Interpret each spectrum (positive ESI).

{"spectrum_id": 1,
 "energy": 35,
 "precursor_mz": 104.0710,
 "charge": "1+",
 "peaks": [[86.061, 100, "C4H8NO+ loss of H2O"], [60.082, 68, "C3H10N+ loss of CO2"], [104.071, 65, "C4H10NO2+ (precursor)"], [58.066, 58, "C3H8N+ loss of CH2O2"], [79.993, 28], [62.930, 26]]}
Assignment: Composition C4H10NO2+; not identified further. RT 2 s.
Chance of each structure for C4H6O2 [M+NH4]+: gamma-Butyrolactone, O=C1CCCO1 0.27; not listed 0.73

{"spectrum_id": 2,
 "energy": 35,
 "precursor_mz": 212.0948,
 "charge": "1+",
 "peaks": [[212.095, 100, "C7H18NO4S+ (precursor)"], [90.092, 12, "C4H12NO+"], [123.011, 9, "C3H7O3S+ loss of C4H11NO"], [72.081, 5, "C4H10N+"], [168.069, 4, "C5H14NO3S+ loss of C2H4O"], [58.066, 1, "C3H8N+"], [59.050, 1, "C3H7O+"], [88.076, 1, "C4H10NO+"]]}
Assignment: Composition C7H18NO4S+; not identified further. Likely class: Organic sulfonic acids and derivatives. RT 2 s.

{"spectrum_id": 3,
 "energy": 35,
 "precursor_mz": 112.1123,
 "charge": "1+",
 "peaks": [[112.112, 100, "C7H14N+ (precursor)"], [95.086, 60, "C7H11+ loss of NH3"], [67.055, 6, "C5H7+ loss of C2H7N"], [93.070, 2]]}
Assignment: Composition C7H14N+; not identified further. RT 4 s.

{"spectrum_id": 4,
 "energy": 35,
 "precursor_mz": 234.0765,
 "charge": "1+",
 "peaks": [[144.993, 100, "C3H6NaO3S+ loss of C4H11NO"], [234.077, 30, "C7H17NNaO4S+ (precursor)"], [112.073, 18, "C4H11NNaO+"]]}
Assignment: Composition C7H17NNaO4S+; not identified further. Another ion of the same compound would help confirm this. RT 5 s.

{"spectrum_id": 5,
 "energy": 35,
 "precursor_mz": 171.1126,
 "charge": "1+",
 "peaks": [[171.113, 100, "C8H15N2O2+ (precursor)"], [125.108, 59, "C7H13N2+ loss of CH2O2"], [89.072, 10, "C3H9N2O+ loss of C5H6O"], [72.045, 7, "C3H6NO+ loss of C5H9NO"], [126.092, 6, "C7H12NO+ loss of CH3NO"], [154.086, 5, "C8H12NO2+ loss of NH3"], [114.092, 4, "C6H12NO+ loss of C2H3NO"], [142.086, 3, "C7H12NO2+ loss of CH3N"], [153.102, 3, "C8H13N2O+ loss of H2O"], [83.086, 2, "C6H11+ loss of C2H4N2O2"], [108.081, 1]]}
Assignment: Composition C8H15N2O2+; not identified further. RT 8 s.

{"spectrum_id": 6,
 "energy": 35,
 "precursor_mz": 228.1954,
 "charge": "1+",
 "peaks": [[95.086, 100, "C7H11+"], [109.102, 57, "C8H13+"], [81.071, 49, "C6H9+"], [83.086, 32, "C6H11+"], [67.055, 25, "C5H7+"], [175.148, 22, "C13H19+ loss of 2 H2O + NH3"], [97.101, 21, "C7H13+"], [69.071, 21, "C5H9+"], [133.102, 13, "C10H13+ loss of C3H13NO2"], [119.086, 13, "C9H11+"], [123.117, 11, "C9H15+"], [93.070, 9, "C7H9+"], [121.101, 7, "C9H13+"], [137.096, 5], [153.114, 5], [107.086, 5, "C8H11+"], [111.081, 4], [91.054, 4], [97.065, 4], [64.926, 3], [63.988, 3]]}
Assignment: Composition C13H26NO2+; not identified further. RT 8 s.

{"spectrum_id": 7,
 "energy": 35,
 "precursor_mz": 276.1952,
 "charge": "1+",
 "peaks": [[234.185, 100, "C15H24NO+ loss of C2H2O"], [233.190, 17, "C16H25O+ loss of HNCO"], [177.128, 9, "C12H17O+ loss of C5H9NO"], [57.071, 6, "C4H9+"], [161.096, 3], [234.161, 3], [163.112, 3], [217.159, 3]]}
Assignment: Composition C17H26NO2+; not identified further. RT 11 s.

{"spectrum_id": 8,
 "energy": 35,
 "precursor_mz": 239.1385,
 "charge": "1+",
 "peaks": [[193.134, 100, "C11H17N2O+ loss of CH2O2"], [239.139, 25, "C12H19N2O3+ (precursor)"], [165.139, 20, "C10H17N2+ loss of C2H2O3"], [212.128, 19, "C11H18NO3+ loss of HCN"], [89.061, 8], [176.107, 7, "C11H14NO+ loss of CH5NO2"], [166.124, 7, "C10H16NO+ loss of C2H3NO2"], [221.129, 5, "C12H17N2O2+ loss of H2O"], [56.050, 4, "C3H6N+"], [194.118, 4, "C11H16NO2+ loss of CH3NO"]]}
Assignment: Composition C12H19N2O3+; not identified further. Likely class: Carboxylic acids and derivatives. RT 15 s.
Chance of each structure for C12H18N2O3 [M+H]+: O=C(O)C1C2CNCC(C2)C2CCCC(=O)N21 0.04; 2-amino-6-(2-formyl-5-methylpyrrol-1-yl)hexanoic acid, Cc1ccc(C=O)n1CCCCC(N)C(=O)O (in silico) 0.04; O=C(O)C1CC2(CN1)CC1(CCCC1)NC2=O 0.03; not listed 0.89

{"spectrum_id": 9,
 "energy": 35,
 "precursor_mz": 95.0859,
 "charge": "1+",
 "peaks": [[95.086, 100, "C7H11+ (precursor)"], [67.055, 55, "C5H7+ loss of C2H4"], [68.050, 16], [93.070, 12], [55.055, 5, "C4H7+ loss of C3H4"], [54.035, 2], [65.039, 2]]}
Assignment: Composition C7H11+; not identified further. RT 15 s.

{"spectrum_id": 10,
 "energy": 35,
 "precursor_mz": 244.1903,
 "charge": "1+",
 "peaks": [[97.102, 100, "C7H13+"], [83.087, 60, "C6H11+"], [69.071, 52, "C5H9+"], [121.102, 49, "C9H13+"], [95.086, 30, "C7H11+"], [117.071, 30, "C9H9+"], [133.102, 27, "C10H13+"], [75.046, 23], [81.071, 23, "C6H9+"], [79.977, 22]]}
Assignment: Composition C13H26NO3+; not identified further. RT 18 s.

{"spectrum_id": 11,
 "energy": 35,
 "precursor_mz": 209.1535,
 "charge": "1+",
 "peaks": [[81.070, 100, "C6H9+"], [95.086, 85, "C7H11+"], [173.133, 53, "C13H17+ loss of 2 H2O"], [67.055, 31, "C5H7+"], [209.152, 26, "C13H21O2+ (precursor)"], [93.070, 25, "C7H9+"], [109.102, 23, "C8H13+"], [117.960, 22], [107.086, 22, "C8H11+"], [79.055, 19, "C6H7+"], [105.071, 18, "C8H9+"]]}
Assignment: Composition C13H21O2+; not identified further. RT 21 s.

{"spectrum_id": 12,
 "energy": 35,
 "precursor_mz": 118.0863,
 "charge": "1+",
 "peaks": [[118.087, 100, "C5H12NO2+ (precursor)"], [58.066, 6, "C3H8N+ loss of C2H4O2"], [59.074, 4], [104.906, 1], [98.966, 1], [72.053, 1], [57.079, 1], [55.893, 1]]}
Assignment: Composition C5H12NO2+; not identified further. Likely class: Carboxylic acids and derivatives. RT 25 s.

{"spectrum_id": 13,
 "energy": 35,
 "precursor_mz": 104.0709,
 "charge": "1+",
 "peaks": [[86.061, 100, "C4H8NO+ loss of H2O"], [104.071, 88, "C4H10NO2+ (precursor)"], [58.066, 84, "C3H8N+ loss of CH2O2"], [60.082, 79, "C3H10N+ loss of CO2"], [62.930, 35], [61.041, 26], [63.935, 24], [62.925, 23]]}
Assignment: Likely formula C4H9NO2 ([M+H]+, ion C4H10NO2+). RT 25 s.
Chance of each structure for C4H9NO2 [M+H]+: 3-aminoisobutanoic acid, CC(CN)C(=O)O 0.22; not listed 0.78

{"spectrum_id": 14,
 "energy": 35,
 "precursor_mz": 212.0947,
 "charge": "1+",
 "peaks": [[212.095, 100, "C7H18NO4S+ (precursor)"], [90.092, 13, "C4H12NO+"], [123.011, 9, "C3H7O3S+ loss of C4H11NO"], [72.081, 5, "C4H10N+"], [168.069, 4, "C5H14NO3S+ loss of C2H4O"], [58.066, 1, "C3H8N+"], [88.076, 1, "C4H10NO+"], [59.050, 1, "C3H7O+"]]}
Assignment: Composition C7H18NO4S+; not identified further. Likely class: Organic sulfonic acids and derivatives. RT 28 s.

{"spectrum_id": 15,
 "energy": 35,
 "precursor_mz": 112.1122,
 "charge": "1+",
 "peaks": [[112.112, 100, "C7H14N+ (precursor)"], [95.086, 67, "C7H11+ loss of NH3"], [67.055, 7, "C5H7+ loss of C2H7N"], [93.071, 2]]}
Assignment: Composition C7H14N+; not identified further. RT 28 s.

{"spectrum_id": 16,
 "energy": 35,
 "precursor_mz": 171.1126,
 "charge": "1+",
 "peaks": [[171.113, 100, "C8H15N2O2+ (precursor)"], [125.107, 59, "C7H13N2+ loss of CH2O2"], [89.072, 9, "C3H9N2O+ loss of C5H6O"], [72.045, 7, "C3H6NO+ loss of C5H9NO"], [154.086, 6, "C8H12NO2+ loss of NH3"], [126.091, 5, "C7H12NO+ loss of CH3NO"], [142.086, 4, "C7H12NO2+ loss of CH3N"], [114.091, 4, "C6H12NO+ loss of C2H3NO"], [108.081, 3, "C7H10N+ loss of CH5NO2"], [83.086, 2, "C6H11+ loss of C2H4N2O2"], [153.103, 2], [143.118, 2]]}
Assignment: Composition C8H15N2O2+; not identified further. RT 31 s.

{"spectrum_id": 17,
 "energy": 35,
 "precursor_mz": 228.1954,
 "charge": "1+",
 "peaks": [[95.086, 100, "C7H11+"], [109.102, 51, "C8H13+"], [83.086, 37, "C6H11+"], [81.070, 36, "C6H9+"], [67.055, 29, "C5H7+"], [97.101, 23, "C7H13+"], [175.149, 17, "C13H19+ loss of 2 H2O + NH3"], [69.071, 14, "C5H9+"], [133.102, 13, "C10H13+ loss of C3H13NO2"], [119.086, 12, "C9H11+"], [123.117, 11, "C9H15+"], [97.065, 8, "C6H9O+"], [93.070, 8, "C7H9+"], [210.185, 6, "C13H24NO+ loss of H2O"], [210.113, 5], [147.117, 5, "C11H15+ loss of C2H11NO2"], [99.081, 4, "C6H11O+"], [70.085, 4], [137.097, 4], [107.086, 4]]}
Assignment: Composition C13H26NO2+; not identified further. RT 31 s.

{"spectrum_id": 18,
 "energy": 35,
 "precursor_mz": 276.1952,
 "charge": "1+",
 "peaks": [[234.185, 100, "C15H24NO+ loss of C2H2O"], [233.190, 21, "C16H25O+ loss of HNCO"], [57.071, 10, "C4H9+"], [161.096, 6, "C11H13O+"], [177.128, 6, "C12H17O+ loss of C5H9NO"], [217.160, 4, "C15H21O+ loss of C2H5NO"], [234.161, 3], [163.113, 3], [189.165, 2]]}
Assignment: Composition C17H26NO2+; not identified further. RT 35 s.
Chance of each structure for C17H25NO2 [M+H]+: CC(C)(C)c1cc(C2CC(=O)N2)cc(C(C)(C)C)c1O (in silico) 0.10; 3-(3,5-ditert-butyl-2-hydroxyphenyl)prop-2-enamide, CC(C)(C)c1cc(C=CC(N)=O)c(O)c(C(C)(C)C)c1 0.03; not listed 0.87

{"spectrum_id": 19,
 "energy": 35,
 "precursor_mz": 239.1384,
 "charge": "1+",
 "peaks": [[193.134, 100, "C11H17N2O+ loss of CH2O2"], [239.139, 16, "C12H19N2O3+ (precursor)"], [165.139, 16, "C10H17N2+ loss of C2H2O3"], [212.128, 15, "C11H18NO3+ loss of HCN"], [176.108, 10, "C11H14NO+ loss of CH5NO2"], [166.123, 6, "C10H16NO+ loss of C2H3NO2"], [164.107, 5, "C10H14NO+ loss of C2H5NO2"], [148.113, 5, "C10H14N+ loss of C2H5NO3"], [221.129, 4], [89.061, 4], [56.051, 3], [118.104, 3], [144.042, 3], [65.965, 2], [59.082, 2], [50.041, 2]]}
Assignment: Composition C12H19N2O3+; not identified further. RT 38 s.
Chance of each structure for C12H18N2O3 [M+H]+: O=C(O)C1C2CNCC(C2)C2CCCC(=O)N21 0.04; 2-amino-6-(2-formyl-5-methylpyrrol-1-yl)hexanoic acid, Cc1ccc(C=O)n1CCCCC(N)C(=O)O (in silico) 0.04; O=C(O)C1CC2(CN1)CC1(CCCC1)NC2=O 0.03; not listed 0.89

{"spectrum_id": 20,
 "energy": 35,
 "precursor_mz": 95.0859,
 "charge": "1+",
 "peaks": [[95.086, 100, "C7H11+ (precursor)"], [67.055, 55, "C5H7+ loss of C2H4"], [68.050, 14], [93.070, 11], [55.055, 5, "C4H7+ loss of C3H4"], [54.035, 2], [65.985, 2]]}
Assignment: Composition C7H11+; not identified further. RT 41 s.

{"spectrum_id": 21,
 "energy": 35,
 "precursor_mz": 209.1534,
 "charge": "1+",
 "peaks": [[81.071, 100, "C6H9+"], [95.086, 96, "C7H11+"], [107.086, 42, "C8H11+"], [173.133, 30, "C13H17+ loss of 2 H2O"], [209.152, 29, "C13H21O2+ (precursor)"], [131.086, 29, "C10H11+ loss of C3H10O2"], [67.055, 25, "C5H7+"], [93.071, 25, "C7H9+"], [191.143, 25, "C13H19O+ loss of H2O"], [121.101, 18, "C9H13+ loss of C4H8O2"], [189.944, 18], [167.044, 17], [88.101, 16]]}
Assignment: Composition C13H21O2+; not identified further. RT 45 s.

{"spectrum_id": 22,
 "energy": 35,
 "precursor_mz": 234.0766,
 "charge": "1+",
 "peaks": [[144.993, 100, "C3H6NaO3S+ loss of C4H11NO"], [234.077, 26, "C7H17NNaO4S+ (precursor)"], [112.074, 18, "C4H11NNaO+"]]}
Assignment: Likely formula C7H17NO4S ([M+Na]+, ion C7H17NNaO4S+). Likely class: Organic sulfonic acids and derivatives. RT 55 s.
Chance of each structure for C7H17NO4S [M+Na]+: C[N+](C)(CCO)CCCS(=O)(=O)[O-] 0.33; not listed 0.67

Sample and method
Organism: Homo sapiens
Mass spectrometer: Thermo Q Exactive Orbitrap
This injection: material: primary NK cells from blood; time: day 3; treatment: IL-2 and IL-15 stimulation
Data set: Primary human and mouse NK cell metabolomics
